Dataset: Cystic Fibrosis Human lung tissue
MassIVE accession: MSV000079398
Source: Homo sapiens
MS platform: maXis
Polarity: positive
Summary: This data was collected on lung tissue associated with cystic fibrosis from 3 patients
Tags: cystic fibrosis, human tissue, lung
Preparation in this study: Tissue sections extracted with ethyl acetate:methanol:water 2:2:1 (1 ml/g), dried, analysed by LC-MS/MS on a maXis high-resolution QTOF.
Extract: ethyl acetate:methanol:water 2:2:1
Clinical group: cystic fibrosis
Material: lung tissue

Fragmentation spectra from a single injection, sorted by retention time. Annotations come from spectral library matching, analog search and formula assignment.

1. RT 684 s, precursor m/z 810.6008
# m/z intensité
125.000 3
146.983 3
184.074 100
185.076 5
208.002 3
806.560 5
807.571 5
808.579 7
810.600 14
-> C46H85NO8P+; most likely C46H84NO8P as [M+H]+. No structure assigned.

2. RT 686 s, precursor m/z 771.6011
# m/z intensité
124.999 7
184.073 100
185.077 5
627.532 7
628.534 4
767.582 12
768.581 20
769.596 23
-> Unassigned.

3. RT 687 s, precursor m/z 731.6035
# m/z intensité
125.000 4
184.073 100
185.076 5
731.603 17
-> [M+H]+ of SM 36:1;O2, C41H83N2O6P (rule-based lipid annotation).

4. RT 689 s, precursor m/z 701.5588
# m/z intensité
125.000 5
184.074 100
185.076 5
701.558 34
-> C39H78N2O6P+; most likely C39H77N2O6P as [M+H]+. No structure assigned.

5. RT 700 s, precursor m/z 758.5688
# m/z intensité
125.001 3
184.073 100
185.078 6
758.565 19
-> Lipid: PC 34:2 (C42H80NO8P, [M+H]+). Only the total of carbons and double bonds is known.

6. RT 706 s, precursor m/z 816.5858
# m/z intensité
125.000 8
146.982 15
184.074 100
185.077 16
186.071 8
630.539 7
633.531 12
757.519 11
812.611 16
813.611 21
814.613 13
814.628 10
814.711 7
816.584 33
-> The ion is C46H84NNaO7P+. This ion alone may not settle the call.
Fragment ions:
- 146.982: C2H5NaO4P+
- 757.519: C43H75NaO7P+ (C3H9N lost)
- 816.584: C46H84NNaO7P+ precursor

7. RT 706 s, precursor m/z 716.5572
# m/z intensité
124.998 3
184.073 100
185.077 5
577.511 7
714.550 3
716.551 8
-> [M+H]+ of PC O-32:2, C40H78NO7P (rule-based lipid annotation). Only the total of carbons and double bonds is known.

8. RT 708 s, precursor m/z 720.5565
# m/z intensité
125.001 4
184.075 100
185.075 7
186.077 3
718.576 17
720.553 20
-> Lipid: PC 31:0 (C39H78NO8P, [M+H]+).

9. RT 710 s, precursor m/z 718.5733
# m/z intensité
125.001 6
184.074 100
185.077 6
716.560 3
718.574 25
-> ether phosphatidylcholine; PC O-32:1; C40H80NO7P; [M+H]+.

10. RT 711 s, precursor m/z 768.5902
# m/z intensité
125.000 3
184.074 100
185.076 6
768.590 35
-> Lipid: PC O-36:4 (C44H82NO7P, [M+H]+).

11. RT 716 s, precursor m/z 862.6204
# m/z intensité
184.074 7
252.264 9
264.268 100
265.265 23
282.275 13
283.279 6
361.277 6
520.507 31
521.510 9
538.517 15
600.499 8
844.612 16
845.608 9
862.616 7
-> Tentative: Hex2Cer 18:1;O2/16:0 (C46H87NO13, [M+H]+).
Fragment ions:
- 264.268: C18H34N+
- 520.507: C34H66NO2+
- 538.517: C34H68NO3+
- 844.612: C46H86NO12+ (H2O lost)
- 862.616: C46H88NO13+ precursor

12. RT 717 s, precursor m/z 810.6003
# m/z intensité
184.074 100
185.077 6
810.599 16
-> Lipid: PC 38:4 (C46H84NO8P, [M+H]+).
